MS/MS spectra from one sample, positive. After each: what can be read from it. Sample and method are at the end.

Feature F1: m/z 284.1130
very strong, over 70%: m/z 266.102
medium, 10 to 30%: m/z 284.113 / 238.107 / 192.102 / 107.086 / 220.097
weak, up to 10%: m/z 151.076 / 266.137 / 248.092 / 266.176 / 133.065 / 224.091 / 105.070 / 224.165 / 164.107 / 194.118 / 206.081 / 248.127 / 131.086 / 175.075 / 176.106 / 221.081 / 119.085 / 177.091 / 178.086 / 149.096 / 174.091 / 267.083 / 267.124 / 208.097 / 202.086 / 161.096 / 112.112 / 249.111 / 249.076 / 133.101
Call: Ion C13H18NO6+, likely [M+H]+ of C13H17NO6; structure open. Retention time: 3.2 min.
Assigned peaks: 107.086 C8H11+; 133.065 C9H9O+; 151.076 C9H11O2+; 192.102 C11H14NO2+ (C2H4O4 lost); 220.097 C12H14NO3+ (CH2O2 + H2O lost); 238.107 C12H16NO4+ (CH2O2 lost); 248.092 C13H14NO4+ (2 H2O lost); 266.102 C13H16NO5+ (H2O lost); 284.113 precursor

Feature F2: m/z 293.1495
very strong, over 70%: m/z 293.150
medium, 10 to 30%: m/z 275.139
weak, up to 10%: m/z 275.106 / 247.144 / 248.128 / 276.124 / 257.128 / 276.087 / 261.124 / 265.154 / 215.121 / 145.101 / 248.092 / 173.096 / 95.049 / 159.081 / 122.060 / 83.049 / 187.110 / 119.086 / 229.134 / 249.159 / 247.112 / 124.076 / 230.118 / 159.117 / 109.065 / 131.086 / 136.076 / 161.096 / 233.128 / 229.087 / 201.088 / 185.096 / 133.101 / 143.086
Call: Ion formula C15H21N2O4+; adduct and structure open. May be an in-source fragment. Retention time: 3.2 min.
Assigned peaks: 83.049 C5H7O+; 95.049 C6H7O+; 109.065 C7H9O+; 119.086 C9H11+; 122.060 C7H8NO+; 124.076 C7H10NO+; 131.086 C10H11+; 136.076 C8H10NO+; 143.086 C11H11+; 159.081 C11H11O+; 159.117 C12H15+; 161.096 C11H13O+; 173.096 C12H13O+; 185.096 C13H13O+; 229.087 C14H13O3+ (CH8N2O lost); 229.134 C14H17N2O+ (CH2O2 + H2O lost); 230.118 C14H16NO2+ (CH5NO2 lost); 233.128 C13H17N2O2+ (C2H4O2 lost); 247.144 C14H19N2O2+ (CH2O2 lost); 248.092 C13H14NO4+ (C2H7N lost); 248.128 C14H18NO3+ (CH3NO lost); 261.124 C14H17N2O3+ (CH4O lost); 265.154 C14H21N2O3+ (CO lost); 275.139 C15H19N2O3+ (H2O lost); 276.124 C15H18NO4+ (NH3 lost); 293.150 precursor

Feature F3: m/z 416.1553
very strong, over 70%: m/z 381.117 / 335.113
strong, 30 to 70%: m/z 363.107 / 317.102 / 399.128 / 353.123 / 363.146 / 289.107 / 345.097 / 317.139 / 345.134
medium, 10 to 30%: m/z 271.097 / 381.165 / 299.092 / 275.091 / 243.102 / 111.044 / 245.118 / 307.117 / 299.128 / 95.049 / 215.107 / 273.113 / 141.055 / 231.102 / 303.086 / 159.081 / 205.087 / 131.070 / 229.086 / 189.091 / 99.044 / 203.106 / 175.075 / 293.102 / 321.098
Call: Ion C18H26NO10+, likely [M+NH4]+ of C18H22O10; structure open. Retention time: 3.2 min.
Assigned peaks: 95.049 C6H7O+; 99.044 C5H7O2+; 111.044 C6H7O2+; 131.070 C6H11O3+; 141.055 C7H9O3+; 159.081 C11H11O+; 175.075 C11H11O2+; 189.091 C12H13O2+; 203.106 C13H15O2+; 205.087 C12H13O3+; 215.107 C14H15O2+; 231.102 C14H15O3+; 243.102 C15H15O3+; 245.118 C15H17O3+; 271.097 C16H15O4+; 273.113 C16H17O4+; 275.091 C15H15O5+; 289.107 C16H17O5+; 293.102 C15H17O6+; 299.092 C17H15O5+; 303.086 C16H15O6+; 307.117 C16H19O6+; 317.102 C17H17O6+ (CH9NO4 lost); 321.098 C16H17O7+ (C2H9NO3 lost); 335.113 C17H19O7+ (CH7NO3 lost); 345.097 C18H17O7+ (H9NO3 lost); 353.123 C17H21O8+ (CH5NO2 lost); 363.107 C18H19O8+ (2 H2O + NH3 lost); 381.117 C18H21O9+ (H2O + NH3 lost); 399.128 C18H23O10+ (NH3 lost)

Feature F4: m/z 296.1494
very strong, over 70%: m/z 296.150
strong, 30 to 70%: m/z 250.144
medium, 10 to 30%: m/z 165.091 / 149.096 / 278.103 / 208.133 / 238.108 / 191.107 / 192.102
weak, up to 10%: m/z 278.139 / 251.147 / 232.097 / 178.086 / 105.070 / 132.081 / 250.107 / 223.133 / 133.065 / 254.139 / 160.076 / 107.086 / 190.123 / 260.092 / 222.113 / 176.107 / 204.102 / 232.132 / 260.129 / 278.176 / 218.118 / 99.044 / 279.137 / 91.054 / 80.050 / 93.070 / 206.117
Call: Ion C15H22NO5+, likely [M+H]+ of C15H21NO5; structure open. Retention time: 3.2 min.
Assigned peaks: 80.050 C5H6N+; 91.054 C7H7+; 93.070 C7H9+; 99.044 C5H7O2+; 105.070 C8H9+; 107.086 C8H11+; 132.081 C9H10N+; 133.065 C9H9O+; 149.096 C10H13O+; 160.076 C10H10NO+; 165.091 C10H13O2+; 176.107 C11H14NO+; 178.086 C10H12NO2+; 190.123 C12H16NO+; 191.107 C12H15O2+; 192.102 C11H14NO2+; 204.102 C12H14NO2+ (C3H8O3 lost); 206.117 C12H16NO2+ (C3H6O3 lost); 208.133 C12H18NO2+ (C3H4O3 lost); 218.118 C13H16NO2+ (C2H6O3 lost); 222.113 C12H16NO3+ (C3H6O2 lost); 223.133 C13H19O3+ (C2H3NO2 lost); 232.097 C13H14NO3+ (C2H8O2 lost); 232.132 C14H18NO2+ (CH2O2 + H2O lost); 238.108 C12H16NO4+ (C3H6O lost); 250.107 C13H16NO4+ (C2H6O lost); 250.144 C14H20NO3+ (CH2O2 lost); 254.139 C13H20NO4+ (C2H2O lost); 260.129 C15H18NO3+ (2 H2O lost); 278.139 C15H20NO4+ (H2O lost); 296.150 precursor

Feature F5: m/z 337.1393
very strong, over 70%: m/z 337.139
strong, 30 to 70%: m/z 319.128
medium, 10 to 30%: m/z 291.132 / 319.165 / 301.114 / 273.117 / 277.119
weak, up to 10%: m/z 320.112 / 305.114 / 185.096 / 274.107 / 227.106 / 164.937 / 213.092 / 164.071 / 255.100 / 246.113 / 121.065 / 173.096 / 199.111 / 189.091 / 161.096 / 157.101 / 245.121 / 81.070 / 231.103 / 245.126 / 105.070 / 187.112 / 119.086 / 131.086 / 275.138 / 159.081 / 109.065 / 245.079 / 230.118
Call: Ion formula C16H21N2O6+; adduct and structure open. Retention time: 3.2 min.
Assigned peaks: 81.070 C6H9+; 105.070 C8H9+; 109.065 C7H9O+; 119.086 C9H11+; 121.065 C8H9O+; 131.086 C10H11+; 157.101 C12H13+; 159.081 C11H11O+; 161.096 C11H13O+; 164.071 C9H10NO2+; 173.096 C12H13O+; 185.096 C13H13O+; 187.112 C13H15O+; 189.091 C12H13O2+; 199.111 C14H15O+; 213.092 C14H13O2+; 227.106 C15H15O2+; 230.118 C14H16NO2+; 231.103 C14H15O3+; 246.113 C14H16NO3+ (C2H5NO3 lost); 274.107 C15H16NO4+ (CH5NO2 lost); 277.119 C14H17N2O4+ (C2H4O2 lost); 305.114 C15H17N2O5+ (CH4O lost); 319.128 C16H19N2O5+ (H2O lost); 320.112 C16H18NO6+ (NH3 lost); 337.139 precursor

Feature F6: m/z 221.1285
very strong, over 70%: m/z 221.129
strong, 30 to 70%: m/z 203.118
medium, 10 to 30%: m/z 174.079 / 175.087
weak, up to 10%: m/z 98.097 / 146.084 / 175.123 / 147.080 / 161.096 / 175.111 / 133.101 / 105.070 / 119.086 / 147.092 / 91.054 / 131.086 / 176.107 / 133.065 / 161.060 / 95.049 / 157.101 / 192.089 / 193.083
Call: Ion C12H17N2O2+, likely [M+H]+ of C12H16N2O2; structure open. Retention time: 3.2 min.
Assigned peaks: 98.097 C6H12N+; 174.079 C10H10N2O+•; 175.087 C10H11N2O+ (C2H6O lost); 203.118 C12H15N2O+ (H2O lost); 221.129 precursor

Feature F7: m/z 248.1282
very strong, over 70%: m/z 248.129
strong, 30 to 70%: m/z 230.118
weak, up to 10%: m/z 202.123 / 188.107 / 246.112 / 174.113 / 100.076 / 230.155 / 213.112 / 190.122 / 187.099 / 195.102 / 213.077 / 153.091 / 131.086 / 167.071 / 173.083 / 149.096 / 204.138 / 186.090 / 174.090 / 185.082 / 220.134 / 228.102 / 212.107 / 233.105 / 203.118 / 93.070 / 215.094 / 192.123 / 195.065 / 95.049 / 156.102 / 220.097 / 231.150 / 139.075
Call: Ion formula C14H18NO3+; adduct and structure open. Retention time: 3.2 min.
Assigned peaks: 100.076 C5H10NO+; 188.107 C12H14NO+ (C2H4O2 lost); 190.122 C12H16NO+ (C2H2O2 lost); 202.123 C13H16NO+ (CH2O2 lost); 230.118 C14H16NO2+ (H2O lost); 248.129 precursor

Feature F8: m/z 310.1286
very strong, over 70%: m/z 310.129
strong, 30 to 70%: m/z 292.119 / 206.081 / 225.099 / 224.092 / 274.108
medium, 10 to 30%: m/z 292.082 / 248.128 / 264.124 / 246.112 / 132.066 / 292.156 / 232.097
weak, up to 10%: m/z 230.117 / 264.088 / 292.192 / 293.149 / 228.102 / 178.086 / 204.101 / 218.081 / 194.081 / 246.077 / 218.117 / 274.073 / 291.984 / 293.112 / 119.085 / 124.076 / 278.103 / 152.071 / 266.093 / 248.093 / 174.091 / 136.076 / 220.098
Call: Ion C15H20NO6+, likely [M+H]+ of C15H19NO6; structure open. Retention time: 3.3 min.
Assigned peaks: 119.085 C9H11+; 124.076 C7H10NO+; 132.066 C5H10NO3+; 136.076 C8H10NO+; 152.071 C8H10NO2+; 174.091 C11H12NO+; 178.086 C10H12NO2+; 194.081 C10H12NO3+; 206.081 C11H12NO3+; 218.081 C12H12NO3+ (C3H8O3 lost); 218.117 C13H16NO2+ (C2H4O4 lost); 220.098 C12H14NO3+ (C3H6O3 lost); 224.092 C11H14NO4+ (C4H6O2 lost); 225.099 C11H15NO4+•; 228.102 C14H14NO2+ (CH6O4 lost); 230.117 C14H16NO2+ (CH4O4 lost); 232.097 C13H14NO3+ (C2H6O3 lost); 246.077 C13H12NO4+ (C2H8O2 lost); 248.093 C13H14NO4+ (C2H6O2 lost); 248.128 C14H18NO3+ (CH2O3 lost); 264.124 C14H18NO4+ (CH2O2 lost); 274.108 C15H16NO4+ (2 H2O lost); 278.103 C14H16NO5+ (CH4O lost); 292.119 C15H18NO5+ (H2O lost); 310.129 precursor

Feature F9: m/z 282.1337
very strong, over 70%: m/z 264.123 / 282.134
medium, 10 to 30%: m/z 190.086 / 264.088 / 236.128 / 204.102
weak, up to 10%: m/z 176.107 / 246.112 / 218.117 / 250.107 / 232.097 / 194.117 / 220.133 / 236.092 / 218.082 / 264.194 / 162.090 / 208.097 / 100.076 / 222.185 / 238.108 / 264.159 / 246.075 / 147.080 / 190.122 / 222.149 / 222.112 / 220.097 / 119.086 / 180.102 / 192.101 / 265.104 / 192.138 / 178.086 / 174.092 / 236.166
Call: Ion C14H20NO5+, likely [M+H]+ of C14H19NO5; structure open. Retention time: 3.3 min.
Assigned peaks: 162.090 C10H12NO+; 176.107 C11H14NO+; 190.086 C11H12NO2+ (C3H8O3 lost); 194.117 C11H16NO2+ (C3H4O3 lost); 204.102 C12H14NO2+ (C2H6O3 lost); 208.097 C11H14NO3+ (C3H6O2 lost); 218.082 C12H12NO3+ (C2H8O2 lost); 218.117 C13H16NO2+ (CH2O2 + H2O lost); 220.133 C13H18NO2+ (CH2O3 lost); 232.097 C13H14NO3+ (CH6O2 lost); 236.092 C12H14NO4+ (C2H6O lost); 236.128 C13H18NO3+ (CH2O2 lost); 246.112 C14H16NO3+ (2 H2O lost); 250.107 C13H16NO4+ (CH4O lost); 264.123 C14H18NO4+ (H2O lost); 282.134 precursor

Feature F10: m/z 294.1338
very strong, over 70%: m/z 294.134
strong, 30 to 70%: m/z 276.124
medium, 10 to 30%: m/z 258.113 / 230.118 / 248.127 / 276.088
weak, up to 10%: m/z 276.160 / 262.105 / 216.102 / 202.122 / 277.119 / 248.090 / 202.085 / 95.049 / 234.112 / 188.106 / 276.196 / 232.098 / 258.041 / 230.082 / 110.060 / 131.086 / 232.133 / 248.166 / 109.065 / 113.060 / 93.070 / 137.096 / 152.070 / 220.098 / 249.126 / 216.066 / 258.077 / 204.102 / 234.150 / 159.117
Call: Ion C15H20NO5+, likely [M+H]+ of C15H19NO5; structure open. Retention time: 3.3 min.
Assigned peaks: 93.070 C7H9+; 95.049 C6H7O+; 109.065 C7H9O+; 110.060 C6H8NO+; 113.060 C6H9O2+; 131.086 C10H11+; 137.096 C9H13O+; 152.070 C8H10NO2+; 159.117 C12H15+; 188.106 C12H14NO+; 202.122 C13H16NO+ (C2H4O4 lost); 204.102 C12H14NO2+ (C3H6O3 lost); 216.066 C12H10NO3+ (C3H10O2 lost); 216.102 C13H14NO2+ (C2H6O3 lost); 220.098 C12H14NO3+ (C3H6O2 lost); 230.082 C13H12NO3+ (C2H8O2 lost); 230.118 C14H16NO2+ (CH2O2 + H2O lost); 232.098 C13H14NO3+ (C2H6O2 lost); 232.133 C14H18NO2+ (CH2O3 lost); 248.127 C14H18NO3+ (CH2O2 lost); 258.113 C15H16NO3+ (2 H2O lost); 276.124 C15H18NO4+ (H2O lost); 294.134 precursor

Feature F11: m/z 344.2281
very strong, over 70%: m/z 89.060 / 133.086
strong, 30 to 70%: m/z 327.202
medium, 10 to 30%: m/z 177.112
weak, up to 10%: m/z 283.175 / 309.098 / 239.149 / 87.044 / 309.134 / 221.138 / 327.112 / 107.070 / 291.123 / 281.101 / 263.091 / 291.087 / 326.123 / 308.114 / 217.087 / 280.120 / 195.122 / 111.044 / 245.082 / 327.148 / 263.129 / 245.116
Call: [M+NH4]+ of C14H30O8: heptaethylene glycol, OCCOCCOCCOCCOCCOCCOCCO. Class: Organooxygen compounds. Retention time: 3.3 min.
Chance of each structure for C14H30O8 [M+NH4]+: heptaethylene glycol, OCCOCCOCCOCCOCCOCCOCCO (0.95); something else (0.05)
Assigned peaks: 89.060 C4H9O2+; 177.112 C8H17O4+; 327.202 C14H31O8+ (NH3 lost)

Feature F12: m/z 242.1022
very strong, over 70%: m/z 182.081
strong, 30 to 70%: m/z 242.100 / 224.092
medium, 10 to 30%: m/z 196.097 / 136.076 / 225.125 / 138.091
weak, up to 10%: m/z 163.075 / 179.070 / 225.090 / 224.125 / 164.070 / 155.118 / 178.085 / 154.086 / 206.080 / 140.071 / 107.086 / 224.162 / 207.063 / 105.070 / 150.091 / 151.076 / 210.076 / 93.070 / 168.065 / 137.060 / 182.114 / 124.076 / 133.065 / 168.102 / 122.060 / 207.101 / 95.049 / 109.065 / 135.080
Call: Ion C11H16NO5+, likely [M+H]+ of C11H15NO5; structure open. Retention time: 3.3 min.
Assigned peaks: 105.070 C8H9+; 107.086 C8H11+; 136.076 C8H10NO+; 138.091 C8H12NO+; 140.071 C7H10NO2+; 150.091 C9H12NO+ (C2H4O4 lost); 154.086 C8H12NO2+ (C3H4O3 lost); 163.075 C10H11O2+ (CH5NO3 lost); 164.070 C9H10NO2+ (C2H6O3 lost); 179.070 C10H11O3+ (CH5NO2 lost); 182.081 C9H12NO3+ (C2H4O2 lost); 196.097 C10H14NO3+ (CH2O2 lost); 206.080 C11H12NO3+ (2 H2O lost); 224.092 C11H14NO4+ (H2O lost); 242.100 precursor

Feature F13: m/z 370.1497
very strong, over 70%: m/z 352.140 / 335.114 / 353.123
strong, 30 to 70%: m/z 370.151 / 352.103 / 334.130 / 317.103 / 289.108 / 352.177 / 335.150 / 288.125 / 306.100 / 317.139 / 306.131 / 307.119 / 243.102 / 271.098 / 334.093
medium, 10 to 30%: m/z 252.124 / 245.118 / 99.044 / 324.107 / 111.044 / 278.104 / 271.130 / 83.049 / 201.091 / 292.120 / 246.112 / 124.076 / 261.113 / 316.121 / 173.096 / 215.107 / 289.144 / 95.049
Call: Ion formula C17H24NO8+; adduct and structure open. Retention time: 3.4 min.
Assigned peaks: 83.049 C5H7O+; 95.049 C6H7O+; 99.044 C5H7O2+; 111.044 C6H7O2+; 173.096 C12H13O+; 201.091 C13H13O2+; 215.107 C14H15O2+; 243.102 C15H15O3+; 245.118 C15H17O3+; 246.112 C14H16NO3+; 261.113 C15H17O4+; 289.108 C16H17O5+ (CH7NO3 lost); 317.103 C17H17O6+ (2 H2O + NH3 lost); 334.130 C17H20NO6+ (2 H2O lost); 335.114 C17H19O7+ (H2O + NH3 lost); 352.140 C17H22NO7+ (H2O lost); 353.123 C17H21O8+ (NH3 lost); 370.151 precursor

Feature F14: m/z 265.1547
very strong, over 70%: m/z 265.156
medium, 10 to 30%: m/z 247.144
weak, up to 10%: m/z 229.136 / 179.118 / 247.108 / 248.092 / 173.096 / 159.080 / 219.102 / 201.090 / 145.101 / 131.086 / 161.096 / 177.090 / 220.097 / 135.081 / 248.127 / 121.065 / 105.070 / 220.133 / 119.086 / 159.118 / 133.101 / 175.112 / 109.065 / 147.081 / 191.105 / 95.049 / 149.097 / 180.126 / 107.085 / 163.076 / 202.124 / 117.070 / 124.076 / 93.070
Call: Ion formula C14H21N2O3+; adduct and structure open. Retention time: 3.4 min.
Assigned peaks: 93.070 C7H9+; 95.049 C6H7O+; 105.070 C8H9+; 107.085 C8H11+; 109.065 C7H9O+; 117.070 C9H9+; 119.086 C9H11+; 121.065 C8H9O+; 124.076 C7H10NO+; 131.086 C10H11+; 135.081 C9H11O+; 147.081 C10H11O+; 149.097 C10H13O+; 159.080 C11H11O+; 159.118 C12H15+; 161.096 C11H13O+; 163.076 C10H11O2+; 173.096 C12H13O+ (C2H8N2O2 lost); 175.112 C12H15O+ (C2H6N2O2 lost); 177.090 C11H13O2+ (C3H8N2O lost); 179.118 C10H15N2O+ (C4H6O2 lost); 180.126 C10H16N2O+•; 202.124 C13H16NO+ (CH5NO2 lost); 219.102 C13H15O3+ (CH6N2 lost); 220.097 C12H14NO3+ (C2H7N lost); 220.133 C13H18NO2+ (CH3NO lost); 247.144 C14H19N2O2+ (H2O lost); 248.127 C14H18NO3+ (NH3 lost); 265.156 precursor

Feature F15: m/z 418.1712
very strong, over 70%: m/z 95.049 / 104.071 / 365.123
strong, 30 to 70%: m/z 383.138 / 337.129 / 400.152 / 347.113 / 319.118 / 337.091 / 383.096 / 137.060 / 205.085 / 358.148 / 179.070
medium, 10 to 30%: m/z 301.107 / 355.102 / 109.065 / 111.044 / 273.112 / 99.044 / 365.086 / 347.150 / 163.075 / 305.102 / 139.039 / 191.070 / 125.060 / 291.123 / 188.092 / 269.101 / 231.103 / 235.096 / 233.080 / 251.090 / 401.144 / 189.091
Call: Ion formula C18H28NO10+; adduct and structure open. Retention time: 3.4 min.
Assigned peaks: 95.049 C6H7O+; 99.044 C5H7O2+; 109.065 C7H9O+; 111.044 C6H7O2+; 125.060 C7H9O2+; 137.060 C8H9O2+; 139.039 C7H7O3+; 163.075 C10H11O2+; 179.070 C10H11O3+; 188.092 C8H14NO4+; 189.091 C12H13O2+; 191.070 C11H11O3+; 205.085 C12H13O3+; 235.096 C13H15O4+; 273.112 C16H17O4+; 291.123 C16H19O5+; 301.107 C17H17O5+; 305.102 C16H17O6+; 319.118 C17H19O6+ (CH9NO4 lost); 337.091 C16H17O8+ (C2H11NO2 lost); 337.129 C17H21O7+ (CH7NO3 lost); 347.113 C18H19O7+ (H9NO3 lost); 355.102 C16H19O9+ (C2H9NO lost); 365.123 C18H21O8+ (2 H2O + NH3 lost); 401.144 C18H25O10+ (NH3 lost)

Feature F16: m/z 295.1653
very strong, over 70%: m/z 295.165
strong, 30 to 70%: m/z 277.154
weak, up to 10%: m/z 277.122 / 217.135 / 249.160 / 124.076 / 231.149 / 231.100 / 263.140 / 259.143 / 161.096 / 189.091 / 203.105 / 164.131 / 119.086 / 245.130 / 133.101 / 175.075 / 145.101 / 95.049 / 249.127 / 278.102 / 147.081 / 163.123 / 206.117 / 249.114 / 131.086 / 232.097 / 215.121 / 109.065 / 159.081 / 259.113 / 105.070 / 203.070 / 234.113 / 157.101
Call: Ion formula C15H23N2O4+; adduct and structure open. Retention time: 3.4 min.
Assigned peaks: 95.049 C6H7O+; 119.086 C9H11+; 124.076 C7H10NO+; 131.086 C10H11+; 147.081 C10H11O+; 161.096 C11H13O+; 163.123 C10H15N2+; 175.075 C11H11O2+; 189.091 C12H13O2+; 206.117 C12H16NO2+ (C3H7NO2 lost); 231.149 C14H19N2O+ (CH2O2 + H2O lost); 232.097 C13H14NO3+ (C2H9NO lost); 249.160 C14H21N2O2+ (CH2O2 lost); 263.140 C14H19N2O3+ (CH4O lost); 277.154 C15H21N2O3+ (H2O lost); 295.165 precursor

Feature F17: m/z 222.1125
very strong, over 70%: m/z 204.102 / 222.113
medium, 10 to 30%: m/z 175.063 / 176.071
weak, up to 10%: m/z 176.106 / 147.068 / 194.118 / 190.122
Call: Ion C12H16NO3+, likely [M+H]+ of C12H15NO3; structure open. Retention time: 3.4 min.
Assigned peaks: 175.063 C10H9NO2+•; 176.071 C10H10NO2+ (C2H6O lost); 204.102 C12H14NO2+ (H2O lost); 222.113 precursor

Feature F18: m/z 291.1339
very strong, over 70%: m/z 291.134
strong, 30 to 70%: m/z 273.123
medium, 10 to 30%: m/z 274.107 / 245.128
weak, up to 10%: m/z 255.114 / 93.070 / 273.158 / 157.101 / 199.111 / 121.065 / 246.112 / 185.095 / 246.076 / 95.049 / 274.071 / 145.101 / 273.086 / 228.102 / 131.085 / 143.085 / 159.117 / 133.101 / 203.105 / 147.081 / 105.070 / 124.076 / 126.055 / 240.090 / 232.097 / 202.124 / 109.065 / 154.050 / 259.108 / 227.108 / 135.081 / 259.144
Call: Ion formula C15H19N2O4+; adduct and structure open. Retention time: 3.4 min.
Assigned peaks: 93.070 C7H9+; 95.049 C6H7O+; 105.070 C8H9+; 109.065 C7H9O+; 121.065 C8H9O+; 124.076 C7H10NO+; 126.055 C6H8NO2+; 131.085 C10H11+; 135.081 C9H11O+; 143.085 C11H11+; 147.081 C10H11O+; 154.050 C7H8NO3+; 157.101 C12H13+; 159.117 C12H15+; 185.095 C13H13O+; 199.111 C14H15O+ (CH4N2O3 lost); 202.124 C13H16NO+ (C2H3NO3 lost); 228.102 C14H14NO2+ (CH5NO2 lost); 232.097 C13H14NO3+ (C2H5NO lost); 245.128 C14H17N2O2+ (CH2O2 lost); 246.076 C13H12NO4+ (C2H7N lost); 246.112 C14H16NO3+ (CH3NO lost); 259.108 C14H15N2O3+ (CH4O lost); 273.123 C15H17N2O3+ (H2O lost); 274.107 C15H16NO4+ (NH3 lost); 291.134 precursor

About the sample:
Source given for the study: environmental samples
Mass spectrometer: Q Exactive
Method: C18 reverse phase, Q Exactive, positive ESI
Extract: solid phase extraction (PPL), methanol
Material: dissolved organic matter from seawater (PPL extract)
Data set: Lab ETNP 2017 and 2018
Keywords: DOM, marine metabolomes
MassIVE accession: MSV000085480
